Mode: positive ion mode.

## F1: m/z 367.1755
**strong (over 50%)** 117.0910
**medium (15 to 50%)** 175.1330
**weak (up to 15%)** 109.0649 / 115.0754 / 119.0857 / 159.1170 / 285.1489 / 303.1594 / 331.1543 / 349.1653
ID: Fragment formulas: 175.1330 C9H19O3+, 117.0910 C6H13O2+, 115.0754 C6H11O2+. C19H27O7+; most likely C19H26O7 as [M+H]+. No structure assigned. (p = 1.00). It comes off at 375 s.
Possible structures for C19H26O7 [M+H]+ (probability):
Diacetoxyscirpenol, CC(=O)OCC12CCC(C)=CC1OC1C(O)C(OC(C)=O)C2(C)C12CO2: 0.12
Longilactone, CC1=CC(=O)C(O)C2(C)C1C(O)C1OC(=O)C3C(C)C(O)C(O)C2C13C: 0.05
not listed: 0.83

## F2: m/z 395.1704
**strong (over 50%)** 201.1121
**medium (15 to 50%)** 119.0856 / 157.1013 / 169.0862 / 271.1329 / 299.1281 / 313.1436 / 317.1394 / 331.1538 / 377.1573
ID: C20H27O8+; most likely C20H26O8 as [M+H]+. No structure assigned. (p = 0.83). It comes off at 378 s.
Possible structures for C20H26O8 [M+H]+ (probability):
Glaucarubolone, CC1=CC(=O)C(O)C2(C)C1CC1OC(=O)C(O)C3C(C)C(O)C4(O)OCC13C42: 0.08
C=C1CC2OC(=O)C(C)C2C(CC(=O)O)(C(=O)OC)C1CCC(C)=CC(=O)O: 0.05
not listed: 0.87

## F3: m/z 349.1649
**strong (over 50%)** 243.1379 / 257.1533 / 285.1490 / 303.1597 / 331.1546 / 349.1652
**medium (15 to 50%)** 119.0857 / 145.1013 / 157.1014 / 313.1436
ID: Main product ions: 331.1546 C19H23O5+, 303.1597 C18H23O4+, 285.1490 C18H21O3+, 257.1533 C17H21O2+. The ion is C19H25O6+. (p = 1.00). It comes off at 378 s.

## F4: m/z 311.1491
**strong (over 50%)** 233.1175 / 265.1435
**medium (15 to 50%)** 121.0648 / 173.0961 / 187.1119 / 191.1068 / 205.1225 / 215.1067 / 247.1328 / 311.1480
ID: Assigned ions: 265.1435 C15H21O4+, 233.1175 C14H17O3+, 205.1225 C13H17O2+. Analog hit: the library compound | COC(=O)C1=CC(O)C23OOC1CC2(C)CCC3C(C)C | [M+H]+ | delta +13.9793 | +O -H2. Formula C16H22O6, [M+H]+. Treat the relationship as a lead only. It comes off at 380 s.

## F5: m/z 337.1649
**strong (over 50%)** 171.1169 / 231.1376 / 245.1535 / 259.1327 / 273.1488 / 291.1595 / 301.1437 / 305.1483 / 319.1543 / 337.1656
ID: C18H25O6+; most likely C18H24O6 as [M+H]+. No structure assigned. (p = 0.96). It comes off at 380 s.

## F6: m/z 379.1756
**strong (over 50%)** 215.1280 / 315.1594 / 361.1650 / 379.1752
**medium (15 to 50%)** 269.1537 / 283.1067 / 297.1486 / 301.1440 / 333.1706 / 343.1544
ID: C20H27O7+; most likely C20H26O7 as [M+H]+. No structure assigned. (p = 0.94). It comes off at 381 s.

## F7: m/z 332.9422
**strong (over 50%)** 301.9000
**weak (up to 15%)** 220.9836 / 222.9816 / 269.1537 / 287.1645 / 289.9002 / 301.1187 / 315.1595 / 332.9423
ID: Unassigned. It comes off at 382 s.

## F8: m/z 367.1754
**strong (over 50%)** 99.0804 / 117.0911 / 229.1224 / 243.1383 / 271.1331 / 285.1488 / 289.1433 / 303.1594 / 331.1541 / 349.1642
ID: The ion is C19H27O7+. (p = 1.00). It comes off at 384 s.

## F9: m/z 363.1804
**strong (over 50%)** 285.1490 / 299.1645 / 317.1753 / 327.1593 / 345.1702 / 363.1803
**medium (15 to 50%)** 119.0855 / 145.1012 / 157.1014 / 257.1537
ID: The ion is C20H27O6+. (p = 1.00). It comes off at 384 s.

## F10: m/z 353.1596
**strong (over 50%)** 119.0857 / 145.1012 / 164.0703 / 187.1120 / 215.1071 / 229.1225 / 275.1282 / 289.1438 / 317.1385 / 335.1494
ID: Not annotated. It comes off at 384 s.

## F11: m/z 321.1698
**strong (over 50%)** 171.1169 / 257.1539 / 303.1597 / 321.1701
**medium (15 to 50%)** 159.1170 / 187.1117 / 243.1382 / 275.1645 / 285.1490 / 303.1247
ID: Assigned ions: 303.1597 C18H23O4+, 257.1539 C17H21O2+, 171.1169 C13H15+. The ion is C18H25O5+. (p = 1.00). It comes off at 385 s.

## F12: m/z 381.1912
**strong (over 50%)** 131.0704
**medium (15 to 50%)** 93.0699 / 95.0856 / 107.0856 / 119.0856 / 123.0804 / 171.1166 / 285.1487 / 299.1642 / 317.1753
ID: Peaks explained: 299.1642 C19H23O3+, 131.0704 C6H11O3+, 119.0856 C9H11+. C20H29O7+; most likely C20H28O7 as [M+H]+. No structure assigned. (p = 0.93). It comes off at 387 s.

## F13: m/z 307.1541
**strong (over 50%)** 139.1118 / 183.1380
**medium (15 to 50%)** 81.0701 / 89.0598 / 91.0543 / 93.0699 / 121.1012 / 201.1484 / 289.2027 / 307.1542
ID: Fragment formulas: 183.1380 C11H19O2+, 139.1118 C9H15O+, 121.1012 C9H13+, 93.0699 C7H9+. The ion is C17H23O5+. (p = 1.00). It comes off at 387 s.

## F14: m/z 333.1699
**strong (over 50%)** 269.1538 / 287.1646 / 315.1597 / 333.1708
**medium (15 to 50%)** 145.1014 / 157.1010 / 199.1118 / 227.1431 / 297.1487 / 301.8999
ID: The ion is C19H25O5+. (p = 1.00). It comes off at 389 s.

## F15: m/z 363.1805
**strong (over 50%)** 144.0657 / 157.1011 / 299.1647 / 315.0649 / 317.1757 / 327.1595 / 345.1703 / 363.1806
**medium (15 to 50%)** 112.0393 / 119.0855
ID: The ion is C20H27O6+. (p = 1.00). It comes off at 390 s.

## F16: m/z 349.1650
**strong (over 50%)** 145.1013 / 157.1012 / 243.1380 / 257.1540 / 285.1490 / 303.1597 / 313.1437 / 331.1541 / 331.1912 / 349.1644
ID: The ion is C19H25O6+. (p = 1.00). It comes off at 392 s.

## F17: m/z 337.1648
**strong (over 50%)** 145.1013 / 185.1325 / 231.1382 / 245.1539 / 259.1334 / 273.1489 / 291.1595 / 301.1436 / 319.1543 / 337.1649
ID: Main product ions: 319.1543 C18H23O5+, 291.1595 C17H23O4+, 273.1489 C17H21O3+. C18H25O6+; most likely C18H24O6 as [M+H]+. No structure assigned. (p = 0.96). It comes off at 392 s.

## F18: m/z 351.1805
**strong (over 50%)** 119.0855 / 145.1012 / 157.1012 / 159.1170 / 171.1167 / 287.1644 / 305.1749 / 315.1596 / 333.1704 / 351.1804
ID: Peaks explained: 333.1704 C19H25O5+, 315.1596 C19H23O4+, 287.1644 C18H23O3+, 171.1167 C13H15+. C19H27O6+; most likely C19H26O6 as [M+H]+. No structure assigned. (p = 0.92). It comes off at 392 s.

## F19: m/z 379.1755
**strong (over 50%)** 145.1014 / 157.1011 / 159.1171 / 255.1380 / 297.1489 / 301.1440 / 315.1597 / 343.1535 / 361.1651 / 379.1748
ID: C20H27O7+; most likely C20H26O7 as [M+H]+. No structure assigned. (p = 0.94). It comes off at 393 s.

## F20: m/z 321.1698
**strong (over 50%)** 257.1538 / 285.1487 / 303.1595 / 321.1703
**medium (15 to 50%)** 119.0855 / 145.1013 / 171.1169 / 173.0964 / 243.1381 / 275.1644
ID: The ion is C18H25O5+. (p = 1.00). It comes off at 394 s.

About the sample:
Source given for the study: environmental samples
Acquired on: Q Exactive
Material: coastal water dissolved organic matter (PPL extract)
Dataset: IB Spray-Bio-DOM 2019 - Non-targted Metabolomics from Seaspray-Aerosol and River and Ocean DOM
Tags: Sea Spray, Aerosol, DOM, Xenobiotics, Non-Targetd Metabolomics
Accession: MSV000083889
